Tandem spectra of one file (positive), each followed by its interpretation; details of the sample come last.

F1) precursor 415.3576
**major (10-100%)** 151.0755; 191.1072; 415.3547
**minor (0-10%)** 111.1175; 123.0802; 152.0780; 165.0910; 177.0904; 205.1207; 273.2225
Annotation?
Assigned ions: 191.1072 C12H15O2+, 151.0755 C9H11O2+. Tentative composition C28H47O2+. Class: Prenol lipids. (p = 0.87). Retention 7.8 min.

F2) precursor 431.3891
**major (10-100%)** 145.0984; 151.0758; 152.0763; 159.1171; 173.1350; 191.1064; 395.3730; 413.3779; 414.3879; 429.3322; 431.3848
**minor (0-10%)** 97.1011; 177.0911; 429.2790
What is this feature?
Assigned ions: 413.3779 C29H49O+, 191.1064 C12H15O2+, 151.0758 C9H11O2+. Ion formula C29H51O2+; adduct and structure open. (p = 0.98). Retention 7.8 min.

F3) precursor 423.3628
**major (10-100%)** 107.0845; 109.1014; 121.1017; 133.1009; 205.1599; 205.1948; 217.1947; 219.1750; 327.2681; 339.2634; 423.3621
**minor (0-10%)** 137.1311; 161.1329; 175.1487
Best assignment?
Tentative composition C30H47O+. (p = 0.88). Retention 8.3 min.

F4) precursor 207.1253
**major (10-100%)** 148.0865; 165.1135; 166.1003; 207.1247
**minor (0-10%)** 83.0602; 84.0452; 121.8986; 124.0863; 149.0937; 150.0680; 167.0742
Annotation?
Ion formula C10H15N4O+; adduct and structure open. (p = 1.00). Retention 8.5 min.

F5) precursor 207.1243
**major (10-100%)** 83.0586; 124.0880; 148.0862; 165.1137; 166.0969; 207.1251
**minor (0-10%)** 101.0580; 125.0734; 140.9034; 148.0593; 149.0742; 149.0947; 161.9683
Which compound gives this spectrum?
Ion formula C10H15N4O+; adduct and structure open. (p = 1.00). Retention 8.5 min.

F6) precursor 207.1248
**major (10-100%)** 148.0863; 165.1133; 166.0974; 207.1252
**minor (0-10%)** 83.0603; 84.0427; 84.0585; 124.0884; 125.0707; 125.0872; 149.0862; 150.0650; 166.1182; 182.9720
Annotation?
Fragments: 166.0974 C8H12N3O+, 165.1133 C8H13N4+, 148.0863 C8H10N3+, 125.0707 C6H9N2O+, 83.0603 C4H7N2+. Ion formula C10H15N4O+; adduct and structure open. (p = 0.95). Retention 8.7 min.

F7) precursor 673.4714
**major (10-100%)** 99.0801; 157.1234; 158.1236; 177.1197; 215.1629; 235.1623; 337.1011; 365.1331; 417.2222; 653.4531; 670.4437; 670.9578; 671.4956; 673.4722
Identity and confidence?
Unassigned. Retention 8.8 min.

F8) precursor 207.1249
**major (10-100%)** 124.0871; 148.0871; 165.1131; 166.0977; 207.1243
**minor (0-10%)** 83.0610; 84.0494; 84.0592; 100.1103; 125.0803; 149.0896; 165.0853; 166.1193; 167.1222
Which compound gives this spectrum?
Ion formula C10H15N4O+; adduct and structure open. (p = 1.00). Retention 8.8 min.

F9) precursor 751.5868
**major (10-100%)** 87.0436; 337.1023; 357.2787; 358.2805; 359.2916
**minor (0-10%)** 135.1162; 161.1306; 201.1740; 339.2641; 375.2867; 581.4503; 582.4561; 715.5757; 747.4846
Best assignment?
Peaks explained: 357.2787 C24H37O2+, 87.0436 C4H7O2+. Ion C48H79O6+, likely [M+H]+ of C48H78O6; structure open. Class: Steroids and steroid derivatives. (p = 0.96). Retention 8.9 min.
Possible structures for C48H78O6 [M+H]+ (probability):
  CC(CCC(=O)O)C1CCC2C3CCC4CC(OC(=O)CCC(C)C5CCC6C7C(O)CC8CC(O)CCC8(C)C7CCC56C)CCC4(C)C3CCC12C: 0.25
  CC(CCC(=O)OC1CCC2(C)C(CCC3C2CC(O)C2(C)C(C(C)CCC(=O)O)CCC32)C1)C1CCC2C3CCC4CC(O)CCC4(C)C3CCC12C: 0.05
  CC(CCC(=O)O)C1CCC2C3CCC4CC(OC(=O)CCC(C)C5CCC6C7CC(O)C8CC(O)CCC8(C)C7CCC56C)CCC4(C)C3CCC12C: 0.03
  CC(CCC(=O)O)C1CCC2C3CCC4CC(OC(=O)CCC(C)C5CCC6C7CCC8CC(O)CCC8(C)C7CC(O)C56C)CCC4(C)C3CCC12C: 0.03
  none of these: 0.64

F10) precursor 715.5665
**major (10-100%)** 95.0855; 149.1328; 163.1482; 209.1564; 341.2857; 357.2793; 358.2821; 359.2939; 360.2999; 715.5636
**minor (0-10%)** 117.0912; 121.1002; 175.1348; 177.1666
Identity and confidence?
Ion formula C48H75O4+; adduct and structure open. Another ion of the same compound would help confirm this. (p = 0.93). Retention 8.9 min.

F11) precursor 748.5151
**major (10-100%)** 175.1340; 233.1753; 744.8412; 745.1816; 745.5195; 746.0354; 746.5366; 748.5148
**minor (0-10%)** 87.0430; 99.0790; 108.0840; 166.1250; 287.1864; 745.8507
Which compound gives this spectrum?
No annotation. Retention 9.1 min.

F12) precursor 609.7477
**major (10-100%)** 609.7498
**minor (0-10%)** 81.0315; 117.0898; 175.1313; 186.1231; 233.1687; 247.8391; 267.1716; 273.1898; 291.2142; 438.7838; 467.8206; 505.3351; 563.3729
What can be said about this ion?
No confident match or formula. Retention 9.3 min.

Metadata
Sample origin: Homo sapiens
Mass spectrometer: maXis
Study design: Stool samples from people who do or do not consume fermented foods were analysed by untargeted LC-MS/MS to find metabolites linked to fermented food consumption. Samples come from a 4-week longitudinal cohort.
Material: feces
Data set: Danone fermentation study
MassIVE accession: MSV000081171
